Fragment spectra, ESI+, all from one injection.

Scan(spectrum=1, precursor_mz=414.2126, charge_state="1+", ms2={301.144: (357, "C18H21O4+ (C2H11NO4 lost)"), 315.159: (416, "C19H23O4+ (CH9NO4 lost)"), 319.155: (357, "C18H23O5+ (C2H9NO3 lost)"), 333.170: (566, "C19H25O5+ (CH7NO3 lost)"), 351.181: (350, "C19H27O6+ (CH5NO2 lost)"), 361.165: (692, "C20H25O6+ (2 H2O + NH3 lost)"), 365.160: (326, "C19H25O7+ (CH7NO lost)"), 379.137: 315, 379.175: (999, "C20H27O7+ (H2O + NH3 lost)"), 397.186: (390, "C20H29O8+ (NH3 lost)")})
C20H32NO8+; most likely C20H28O8 as [M+NH4]+. No structure assigned. tR 6.3 min.

Scan(spectrum=2, precursor_mz=456.2800, charge_state="1+", ms2={87.044: (112, "C4H7O2+"), 89.060: (207, "C4H9O2+"), 99.044: (97, "C5H7O2+"), 103.039: (477, "C4H7O3+"), 117.055: (94, "C5H9O3+"), 125.096: (66, "C8H13O+"), 131.070: (80, "C6H11O3+"), 133.086: (120, "C6H13O3+"), 169.122: (999, "C10H17O2+"), 297.154: (150, "C12H25O8+ (C8H17NO2 lost)")})
C20H42NO10+; most likely C20H38O10 as [M+NH4]+. No structure assigned. tR 6.3 min.

Scan(spectrum=3, precursor_mz=267.1593, charge_state="1+", ms2={101.060: (158, "C5H9O2+ (C10H14O2 lost)"), 119.086: (154, "C9H11+ (C6H12O4 lost)"), 151.076: (999, "C9H11O2+ (C6H12O2 lost)"), 189.128: (409, "C13H17O+ (C2H6O3 lost)"), 193.086: (621, "C11H13O3+ (C4H10O lost)"), 207.102: (148, "C12H15O3+ (C3H8O lost)"), 211.097: (268, "C11H15O4+ (C4H8 lost)"), 231.138: (139, "C15H19O2+ (2 H2O lost)"), 249.149: (616, "C15H21O3+ (H2O lost)"), 267.159: (661, "C15H23O4+ (precursor)")})
Ion formula C15H23O4+; adduct and structure open. tR 6.4 min.

Scan(spectrum=4, precursor_mz=321.1698, charge_state="1+", ms2={99.044: (868, "C5H7O2+"), 107.086: (333, "C8H11+"), 139.112: (310, "C9H15O+ (C9H10O4 lost)"), 243.138: (430, "C16H19O2+ (C2H6O3 lost)"), 257.154: (507, "C17H21O2+ (CH2O2 + H2O lost)"), 261.149: (435, "C16H21O3+ (C2H4O2 lost)"), 275.164: (529, "C17H23O3+ (CH2O2 lost)"), 285.149: (489, "C18H21O3+ (2 H2O lost)"), 303.159: (892, "C18H23O4+ (H2O lost)"), 321.170: (999, "C18H25O5+ (precursor)")})
Ion formula C18H25O5+; adduct and structure open. tR 6.4 min.

Scan(spectrum=5, precursor_mz=486.2910, charge_state="1+", ms2={87.044: (60, "C4H7O2+"), 89.060: (87, "C4H9O2+"), 97.065: 25, 99.044: (78, "C5H7O2+"), 103.039: (285, "C4H7O3+"), 129.091: (448, "C7H13O2+"), 133.086: (73, "C6H13O3+"), 141.091: (117, "C8H13O2+"), 147.065: 29, 155.107: (999, "C9H15O2+")})
C21H44NO11+; most likely C21H40O11 as [M+NH4]+. No structure assigned. tR 6.4 min.

Scan(spectrum=6, precursor_mz=398.2752, charge_state="1+", ms2={89.060: (386, "C4H9O2+"), 99.044: (74, "C5H7O2+"), 133.086: (528, "C6H13O3+"), 169.122: (999, "C10H17O2+"), 221.138: (51, "C10H21O5+ (C8H19NO3 lost)"), 239.149: (57, "C10H23O6+ (C8H17NO2 lost)"), 317.175: 95, 345.170: 117, 363.181: 134, 363.238: (48, "C18H35O7+ (H2O + NH3 lost)")})
C18H40NO8+; most likely C18H36O8 as [M+NH4]+. No structure assigned. tR 6.4 min.

Scan(spectrum=7, precursor_mz=255.1229, charge_state="1+", ms2={113.096: (49, "C7H13O+ (C6H6O4 lost)"), 121.065: (110, "C8H9O+ (C5H10O4 lost)"), 135.080: (399, "C9H11O+ (C4H8O4 lost)"), 155.107: (116, "C9H15O2+ (C4H4O3 lost)"), 163.075: (75, "C10H11O2+ (C3H8O3 lost)"), 177.091: (77, "C11H13O2+ (C2H6O3 lost)"), 181.086: (638, "C10H13O3+ (C3H6O2 lost)"), 195.102: (999, "C11H15O3+ (C2H4O2 lost)"), 209.117: (82, "C12H17O3+ (CH2O2 lost)"), 255.119: 52})
C13H19O5+; most likely C13H18O5 as [M+H]+. No structure assigned. tR 6.4 min.

Scan(spectrum=8, precursor_mz=500.3066, charge_state="1+", ms2={87.044: (131, "C4H7O2+"), 89.060: (242, "C4H9O2+"), 99.044: (90, "C5H7O2+"), 103.039: (525, "C4H7O3+"), 125.096: (64, "C8H13O+"), 131.070: (59, "C6H11O3+"), 133.086: (199, "C6H13O3+"), 147.065: (67, "C6H11O4+"), 169.122: (999, "C10H17O2+"), 341.181: (105, "C14H29O9+ (C8H17NO2 lost)")})
C22H46NO11+; most likely C22H42O11 as [M+NH4]+. No structure assigned. tR 6.4 min.

Scan(spectrum=9, precursor_mz=247.0459, charge_state="1+", ms2={109.029: (73, "C6H5O2+ (C4H10OS2 lost)"), 169.032: (44, "C8H9O2S+ (C2H6OS lost)"), 184.055: (107, "C9H12O2S+•"), 187.112: 22, 215.020: (161, "C9H11O2S2+ (CH4O lost)"), 216.999: (54, "C8H9O3S2+ (C2H6 lost)"), 229.121: 24, 230.043: (999, "C10H14O2S2+•"), 232.022: (424, "C9H12O3S2+•"), 247.046: (719, "C10H15O3S2+ (precursor)")})
C10H15O3S2+; most likely C10H14O3S2 as [M+H]+. No structure assigned. tR 6.5 min.
Chance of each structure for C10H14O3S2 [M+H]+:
  COc1cc([S+](C)[O-])c(OC)cc1SC (in silico): 0.22
  not listed: 0.78

Scan(spectrum=10, precursor_mz=300.1807, charge_state="1+", ms2={95.086: (79, "C7H11+"), 97.065: (130, "C6H9O+"), 107.086: (43, "C8H11+ (C7H15NO5 lost)"), 113.096: (264, "C7H13O+ (C8H13NO4 lost)"), 155.107: (999, "C9H15O2+ (C6H11NO3 lost)"), 181.086: (95, "C10H13O3+ (C5H13NO2 lost)"), 223.133: (157, "C13H19O3+ (C2H7NO2 lost)"), 225.112: (110, "C12H17O4+ (C3H9NO lost)"), 265.144: (178, "C15H21O4+ (H2O + NH3 lost)"), 283.154: (433, "C15H23O5+ (NH3 lost)")})
C15H26NO5+; most likely C15H22O5 as [M+NH4]+. No structure assigned. tR 6.5 min.

Scan(spectrum=11, precursor_mz=221.1174, charge_state="1+", ms2={83.049: (133, "C5H7O+ (C8H10O2 lost)"), 85.029: (373, "C4H5O2+ (C9H12O lost)"), 133.101: (43, "C10H13+ (C3H4O3 lost)"), 137.096: (270, "C9H13O+ (C4H4O2 lost)"), 161.060: (59, "C10H9O2+ (C3H8O lost)"), 161.096: (999, "C11H13O+ (C2H4O2 lost)"), 163.076: (145, "C10H11O2+ (C3H6O lost)"), 165.055: (563, "C9H9O3+ (C4H8 lost)"), 203.107: (511, "C13H15O2+ (H2O lost)"), 221.117: (211, "C13H17O3+ (precursor)")})
Ion formula C13H17O3+; adduct and structure open. tR 6.5 min.

Scan(spectrum=12, precursor_mz=283.1542, charge_state="1+", ms2={97.065: (300, "C6H9O+ (C9H14O4 lost)"), 107.086: (291, "C8H11+ (C7H12O5 lost)"), 113.060: (247, "C6H9O2+ (C9H14O3 lost)"), 113.096: (489, "C7H13O+ (C8H10O4 lost)"), 125.096: (235, "C8H13O+ (C7H10O4 lost)"), 155.107: (999, "C9H15O2+ (C6H8O3 lost)"), 181.086: (506, "C10H13O3+ (C5H10O2 lost)"), 205.122: (244, "C13H17O2+ (C2H6O3 lost)"), 223.133: (430, "C13H19O3+ (C2H4O2 lost)"), 265.144: (377, "C15H21O4+ (H2O lost)")})
Ion formula C15H23O5+; adduct and structure open. tR 6.5 min.

Scan(spectrum=13, precursor_mz=237.1487, charge_state="1+", ms2={109.065: (43, "C7H9O+ (C7H12O2 lost)"), 121.065: (52, "C8H9O+ (C6H12O2 lost)"), 135.081: (63, "C9H11O+ (C5H10O2 lost)"), 137.060: (55, "C8H9O2+ (C6H12O lost)"), 159.117: (233, "C12H15+ (C2H6O3 lost)"), 163.076: (78, "C10H11O2+ (C4H10O lost)"), 177.128: (86, "C12H17O+ (C2H4O2 lost)"), 181.086: (123, "C10H13O3+ (C4H8 lost)"), 219.138: (99, "C14H19O2+ (H2O lost)"), 237.149: (999, "C14H21O3+ (precursor)")})
C14H21O3+; most likely C14H20O3 as [M+H]+. No structure assigned. tR 6.5 min.

Scan(spectrum=14, precursor_mz=544.3324, charge_state="1+", ms2={87.044: (154, "C4H7O2+"), 89.060: (310, "C4H9O2+"), 99.044: (106, "C5H7O2+"), 103.039: (646, "C4H7O3+"), 125.096: (67, "C8H13O+"), 131.070: (71, "C6H11O3+"), 133.086: (244, "C6H13O3+"), 169.123: (999, "C10H17O2+"), 177.112: (65, "C8H17O4+"), 385.207: (94, "C16H33O10+ (C8H17NO2 lost)")})
C24H50NO12+; most likely C24H46O12 as [M+NH4]+. No structure assigned. Likely class: Carboxylic acids and derivatives. tR 6.5 min.

Scan(spectrum=15, precursor_mz=225.1487, charge_state="1+", ms2={85.029: 67, 107.086: (67, "C8H11+ (C5H10O3 lost)"), 121.101: (999, "C9H13+ (C4H8O3 lost)"), 123.117: (58, "C9H15+ (C4H6O3 lost)"), 149.096: (90, "C10H13O+ (C3H8O2 lost)"), 161.133: (119, "C12H17+ (CH2O2 + H2O lost)"), 167.107: (56, "C10H15O2+ (C3H6O lost)"), 179.143: (73, "C12H19O+ (CH2O2 lost)"), 207.138: (355, "C13H19O2+ (H2O lost)"), 225.149: (200, "C13H21O3+ (precursor)")})
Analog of 2-Methyl-3-methoxy-4-phenylbutyric acid (COC(Cc1ccccc1)C(C)C(=O)O); mass difference +16.0313, +CH4. (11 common, 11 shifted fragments) Likely C13H20O3, observed as [M+H]+. Treat the relationship as a lead only. tR 6.6 min.

Scan(spectrum=16, precursor_mz=263.1280, charge_state="1+", ms2={109.029: (999, "C6H5O2+ (C9H14O2 lost)"), 157.101: (46, "C12H13+ (C3H6O4 lost)"), 161.096: (54, "C11H13O+ (C4H6O3 lost)"), 175.112: (59, "C12H15O+ (C3H4O3 lost)"), 179.070: (48, "C10H11O3+ (C5H8O lost)"), 203.107: (77, "C13H15O2+ (C2H4O2 lost)"), 217.122: (94, "C14H17O2+ (CH2O2 lost)"), 245.117: (101, "C15H17O3+ (H2O lost)"), 245.154: 57, 263.128: (726, "C15H19O4+ (precursor)")})
Ion formula C15H19O4+; adduct and structure open. tR 6.6 min.

Scan(spectrum=17, precursor_mz=592.3847, charge_state="1+", ms2={122.097: (82, "C8H12N+"), 140.107: (953, "C8H14NO+"), 514.353: 19, 532.364: (46, "C31H50NO6+ (C2H4O2 lost)"), 574.374: (113, "C33H52NO7+ (H2O lost)"), 592.385: (999, "C33H54NO8+ (precursor)")})
Ion formula C33H54NO8+; adduct and structure open. tR 6.6 min.

Scan(spectrum=18, precursor_mz=284.1859, charge_state="1+", ms2={109.101: (230, "C8H13+ (C7H13NO4 lost)"), 111.044: (469, "C6H7O2+ (C9H19NO2 lost)"), 173.096: (241, "C12H13O+ (C3H13NO3 lost)"), 181.122: (179, "C11H17O2+ (C4H9NO2 lost)"), 189.128: (142, "C13H17O+ (C2H9NO3 lost)"), 191.107: (292, "C12H15O2+ (C3H11NO2 lost)"), 207.138: (238, "C13H19O2+ (C2H7NO2 lost)"), 209.117: (999, "C12H17O3+ (C3H9NO lost)"), 249.149: (278, "C15H21O3+ (H2O + NH3 lost)"), 267.159: (469, "C15H23O4+ (NH3 lost)")})
C15H26NO4+; most likely C15H22O4 as [M+NH4]+. No structure assigned. tR 6.6 min.

Scan(spectrum=19, precursor_mz=490.3168, charge_state="1+", ms2={81.070: 28, 82.065: 22, 93.070: (53, "C7H9+"), 110.097: (918, "C7H12N+"), 150.128: 24, 416.317: (89, "C26H42NO3+ (C2H2O3 lost)"), 454.296: 26, 462.323: 23, 472.306: (357, "C28H42NO5+ (H2O lost)"), 490.317: (999, "C28H44NO6+ (precursor)")})
Ion formula C28H44NO6+; adduct and structure open. tR 6.6 min.

Scan(spectrum=20, precursor_mz=440.2280, charge_state="1+", ms2={151.076: (326, "C9H11O2+"), 341.176: (476, "C21H25O4+ (CH9NO4 lost)"), 345.171: (377, "C20H25O5+ (C2H9NO3 lost)"), 359.186: (673, "C21H27O5+ (CH7NO3 lost)"), 377.198: 347, 387.180: (741, "C22H27O6+ (2 H2O + NH3 lost)"), 405.152: 463, 405.192: (999, "C22H29O7+ (H2O + NH3 lost)"), 423.162: 342, 423.213: 459})
C22H34NO8+; most likely C22H30O8 as [M+NH4]+. No structure assigned. tR 6.6 min.

Scan(spectrum=21, precursor_mz=216.1961, charge_state="1+", ms2={81.070: (304, "C6H9+ (C6H17NO2 lost)"), 83.086: (447, "C6H11+ (C6H15NO2 lost)"), 95.086: (201, "C7H11+ (C5H15NO2 lost)"), 97.101: (358, "C7H13+ (C5H13NO2 lost)"), 107.086: (323, "C8H11+ (C4H15NO2 lost)"), 111.081: (166, "C7H11O+ (C5H15NO lost)"), 121.101: (263, "C9H13+ (C3H13NO2 lost)"), 163.148: (999, "C12H19+ (2 H2O + NH3 lost)"), 181.159: (487, "C12H21O+ (H2O + NH3 lost)"), 198.185: (235, "C12H24NO+ (H2O lost)")})
Ion formula C12H26NO2+; adduct and structure open. tR 6.6 min.

Scan(spectrum=22, precursor_mz=347.1858, charge_state="1+", ms2={201.128: (505, "C14H17O+ (C6H10O4 lost)"), 229.122: (356, "C15H17O2+ (C5H10O3 lost)"), 241.159: (331, "C17H21O+ (C3H6O4 lost)"), 269.154: (399, "C18H21O2+ (C2H6O3 lost)"), 283.170: (437, "C19H23O2+ (CH2O2 + H2O lost)"), 287.164: (311, "C18H23O3+ (C2H4O2 lost)"), 301.180: (357, "C19H25O3+ (CH2O2 lost)"), 311.164: (463, "C20H23O3+ (2 H2O lost)"), 329.176: (820, "C20H25O4+ (H2O lost)"), 347.186: (999, "C20H27O5+ (precursor)")})
Ion formula C20H27O5+; adduct and structure open. tR 6.7 min.

Scan(spectrum=23, precursor_mz=384.2017, charge_state="1+", ms2={285.149: (290, "C18H21O3+ (CH9NO4 lost)"), 289.144: (321, "C17H21O4+ (C2H9NO3 lost)"), 303.159: (546, "C18H23O4+ (CH7NO3 lost)"), 321.170: (516, "C18H25O5+ (CH5NO2 lost)"), 331.154: (523, "C19H23O5+ (2 H2O + NH3 lost)"), 331.191: 356, 335.149: (363, "C18H23O6+ (CH7NO lost)"), 349.165: (999, "C19H25O6+ (H2O + NH3 lost)"), 349.202: 338, 367.176: (648, "C19H27O7+ (NH3 lost)")})
C19H30NO7+; most likely C19H26O7 as [M+NH4]+. No structure assigned. tR 6.7 min.

Scan(spectrum=24, precursor_mz=368.2648, charge_state="1+", ms2={89.060: (576, "C4H9O2+"), 133.086: (295, "C6H13O3+"), 177.112: (183, "C8H17O4+ (C9H21NO3 lost)"), 183.138: (999, "C11H19O2+ (C6H19NO5 lost)"), 195.123: (702, "C8H19O5+ (C9H19NO2 lost)"), 287.165: 203, 305.175: 166, 315.159: 222, 333.170: 400, 351.181: 316})
C17H38NO7+; most likely C17H34O7 as [M+NH4]+. No structure assigned. tR 6.7 min.

Scan(spectrum=25, precursor_mz=456.2803, charge_state="1+", ms2={89.060: (74, "C4H9O2+"), 99.044: (105, "C5H7O2+"), 117.055: (495, "C5H9O3+"), 133.086: (43, "C6H13O3+"), 155.107: (999, "C9H15O2+"), 161.081: (47, "C7H13O4+"), 375.180: 38, 403.169: 43, 421.186: 73, 456.280: (96, "C20H42NO10+ (precursor)")})
C20H42NO10+; most likely C20H38O10 as [M+NH4]+. No structure assigned. tR 6.7 min.

Scan(spectrum=26, precursor_mz=242.1753, charge_state="1+", ms2={107.086: (84, "C8H11+ (C5H13NO3 lost)"), 111.044: (491, "C6H7O2+ (C7H17NO lost)"), 125.060: (108, "C7H9O2+ (C6H15NO lost)"), 135.117: (172, "C10H15+ (C3H9NO3 lost)"), 145.101: (139, "C11H13+ (C2H11NO3 lost)"), 163.112: (239, "C11H15O+ (C2H9NO2 lost)"), 181.123: (999, "C11H17O2+ (C2H7NO lost)"), 206.154: (95, "C13H20NO+ (2 H2O lost)"), 224.165: (78, "C13H22NO2+ (H2O lost)"), 242.175: (135, "C13H24NO3+ (precursor)")})
Ion formula C13H24NO3+; adduct and structure open. tR 6.8 min.

Scan(spectrum=27, precursor_mz=305.1749, charge_state="1+", ms2={109.065: (223, "C7H9O+ (C11H16O3 lost)"), 151.075: (167, "C9H11O2+ (C9H14O2 lost)"), 189.091: (190, "C12H13O2+ (C6H12O2 lost)"), 227.143: (207, "C16H19O+ (C2H6O3 lost)"), 231.102: (221, "C14H15O3+ (C4H10O lost)"), 245.154: (301, "C16H21O2+ (C2H4O2 lost)"), 259.170: (168, "C17H23O2+ (CH2O2 lost)"), 269.154: (198, "C18H21O2+ (2 H2O lost)"), 287.164: (476, "C18H23O3+ (H2O lost)"), 305.175: (999, "C18H25O4+ (precursor)")})
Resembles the [M+H]+ spectrum of parthenolide (C=C1C(=O)OC2C1CCC(C)=CCCC1(C)OC21, m/z 249.1485); the precursor differs by +C3H4O. 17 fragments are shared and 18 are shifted. So [M+H]+ of C18H24O4. The formula is firmer than the structure. tR 6.8 min.

Scan(spectrum=28, precursor_mz=277.1285, charge_state="1+", ms2={105.018: (69, "C3H5O4+ (C9H16O3 lost)"), 115.039: (41, "C5H7O3+ (C7H14O4 lost)"), 129.018: (111, "C5H5O4+ (C7H16O3 lost)"), 133.050: (152, "C5H9O4+ (C7H12O3 lost)"), 139.003: 33, 157.015: 21, 157.050: (999, "C7H9O4+ (C5H12O3 lost)"), 203.092: (32, "C9H15O5+ (C3H6O2 lost)")})
C12H20O7, seen as [M+H]+. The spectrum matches Triethyl citrate, C(O)(CC(=O)OCC)(CC(=O)OCC)C(=O)OCC (MSI level 2). tR 6.8 min.

Scan(spectrum=29, precursor_mz=414.2490, charge_state="1+", ms2={83.049: (382, "C5H7O+"), 95.049: (361, "C6H7O+"), 95.086: (313, "C7H11+"), 109.065: (294, "C7H9O+"), 125.060: (421, "C7H9O2+"), 143.070: (454, "C7H11O3+"), 165.091: (635, "C10H13O2+"), 183.102: (999, "C10H15O3+"), 201.112: (343, "C10H17O4+"), 214.144: (294, "C11H20NO3+")})
C21H36NO7+; most likely C21H35NO7 as [M+H]+. No structure assigned. tR 6.8 min.

Scan(spectrum=30, precursor_mz=412.2907, charge_state="1+", ms2={89.060: (446, "C4H9O2+"), 99.044: (95, "C5H7O2+"), 121.101: (73, "C9H13+"), 133.086: (475, "C6H13O3+"), 139.112: (107, "C9H15O+"), 177.112: (44, "C8H17O4+"), 183.138: (999, "C11H19O2+"), 239.149: (321, "C10H23O6+ (C9H19NO2 lost)"), 377.159: 42, 377.254: (52, "C19H37O7+ (H2O + NH3 lost)")})
C19H42NO8+; most likely C19H38O8 as [M+NH4]+. No structure assigned. tR 6.8 min.

Scan(spectrum=31, precursor_mz=247.0459, charge_state="1+", ms2={169.032: (140, "C8H9O2S+ (C2H6OS lost)"), 181.032: (63, "C9H9O2S+ (CH6OS lost)"), 184.055: (204, "C9H12O2S+•"), 185.027: (25, "C8H9O3S+ (C2H6S lost)"), 214.012: (134, "C9H10O2S2+•"), 215.020: (462, "C9H11O2S2+ (CH4O lost)"), 216.999: (123, "C8H9O3S2+ (C2H6 lost)"), 230.043: (132, "C10H14O2S2+•"), 232.023: (454, "C9H12O3S2+•"), 247.046: (999, "C10H15O3S2+ (precursor)")})
C10H15O3S2+; most likely C10H14O3S2 as [M+H]+. No structure assigned. tR 6.8 min.
Chance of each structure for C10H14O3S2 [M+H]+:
  COc1cc([S+](C)[O-])c(OC)cc1SC (in silico): 0.16
  not listed: 0.84

Scan(spectrum=32, precursor_mz=353.1962, charge_state="1+", ms2={93.070: (180, "C7H9+"), 95.049: (141, "C6H7O+"), 95.086: (132, "C7H11+"), 97.065: (151, "C6H9O+"), 109.065: (93, "C7H9O+"), 111.081: (356, "C7H11O+"), 121.065: (92, "C8H9O+"), 139.075: (999, "C8H11O2+"), 157.086: (860, "C8H13O3+ (C11H16O3 lost)"), 165.091: (120, "C10H13O2+ (C9H16O4 lost)")})
C19H29O6+; most likely C19H28O6 as [M+H]+. No structure assigned. tR 6.8 min.

Scan(spectrum=33, precursor_mz=368.2069, charge_state="1+", ms2={99.044: (73, "C5H7O2+"), 103.039: (236, "C4H7O3+"), 143.107: (148, "C8H15O2+"), 155.107: (157, "C9H15O2+"), 169.123: (999, "C10H17O2+ (C9H13NO4 lost)"), 287.164: (97, "C18H23O3+ (CH7NO3 lost)"), 305.175: (93, "C18H25O4+ (CH5NO2 lost)"), 315.160: (98, "C19H23O4+ (2 H2O + NH3 lost)"), 333.170: (183, "C19H25O5+ (H2O + NH3 lost)"), 351.181: (168, "C19H27O6+ (NH3 lost)")})
C19H30NO6+; most likely C19H26O6 as [M+NH4]+. No structure assigned. tR 6.8 min.

Scan(spectrum=34, precursor_mz=303.1593, charge_state="1+", ms2={85.029: (529, "C4H5O2+"), 131.086: (276, "C10H11+ (C8H12O4 lost)"), 143.086: (250, "C11H11+ (C7H12O4 lost)"), 145.101: (560, "C11H13+ (C7H10O4 lost)"), 197.133: (298, "C15H17+ (C3H6O4 lost)"), 243.139: (417, "C16H19O2+ (C2H4O2 lost)"), 257.154: (400, "C17H21O2+ (CH2O2 lost)"), 285.122: 395, 285.150: (520, "C18H21O3+ (H2O lost)"), 303.160: (999, "C18H23O4+ (precursor)")})
Ion formula C18H23O4+; adduct and structure open. Possibly formed in the source. tR 6.9 min.

Scan(spectrum=35, precursor_mz=380.2069, charge_state="1+", ms2={176.107: (256, "C11H14NO+"), 281.154: (197, "C19H21O2+ (CH9NO4 lost)"), 299.164: (435, "C19H23O3+ (CH7NO3 lost)"), 317.175: (413, "C19H25O4+ (CH5NO2 lost)"), 327.159: (414, "C20H23O4+ (2 H2O + NH3 lost)"), 345.133: 189, 345.170: (999, "C20H25O5+ (H2O + NH3 lost)"), 363.143: 238, 363.181: (860, "C20H27O6+ (NH3 lost)"), 380.209: (212, "C20H30NO6+ (precursor)")})
Ion formula C20H30NO6+; adduct and structure open. tR 6.9 min.

Scan(spectrum=36, precursor_mz=544.3329, charge_state="1+", ms2={87.044: (80, "C4H7O2+"), 89.060: (151, "C4H9O2+"), 99.044: (85, "C5H7O2+"), 103.039: (389, "C4H7O3+"), 117.055: (173, "C5H9O3+"), 133.086: (110, "C6H13O3+"), 147.065: (43, "C6H11O4+"), 155.107: (270, "C9H15O2+"), 169.123: (999, "C10H17O2+"), 177.112: 33})
C24H50NO12+; most likely C24H46O12 as [M+NH4]+. No structure assigned. tR 6.9 min.

Scan(spectrum=37, precursor_mz=322.2016, charge_state="1+", ms2={121.065: (143, "C8H9O+"), 124.076: (81, "C7H10NO+ (C11H18O3 lost)"), 138.091: (42, "C8H12NO+ (C10H16O3 lost)"), 220.133: (61, "C13H18NO2+ (C5H10O2 lost)"), 286.180: (40, "C18H24NO2+ (2 H2O lost)"), 287.164: (43, "C18H23O3+ (H2O + NH3 lost)"), 304.191: (263, "C18H26NO3+ (H2O lost)"), 305.139: 35, 305.175: (41, "C18H25O4+ (NH3 lost)"), 322.202: (999, "C18H28NO4+ (precursor)")})
Ion formula C18H28NO4+; adduct and structure open. tR 6.9 min.

Scan(spectrum=38, precursor_mz=336.1808, charge_state="1+", ms2={199.112: (95, "C14H15O+ (C4H11NO4 lost)"), 213.128: (123, "C15H17O+ (C3H9NO4 lost)"), 241.123: (247, "C16H17O2+ (C2H9NO3 lost)"), 255.139: (352, "C17H19O2+ (CH7NO3 lost)"), 259.133: (175, "C16H19O3+ (C2H7NO2 lost)"), 273.149: (145, "C17H21O3+ (CH5NO2 lost)"), 283.134: (166, "C18H19O3+ (2 H2O + NH3 lost)"), 301.144: (955, "C18H21O4+ (H2O + NH3 lost)"), 319.154: (999, "C18H23O5+ (NH3 lost)"), 336.182: (141, "C18H26NO5+ (precursor)")})
C18H26NO5+; most likely C18H22O5 as [M+NH4]+. No structure assigned. tR 6.9 min.

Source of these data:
Source given for the study: Ocean Environmental Samples
Acquired on: Q Exactive
This injection: method: Q Exactive
Dataset: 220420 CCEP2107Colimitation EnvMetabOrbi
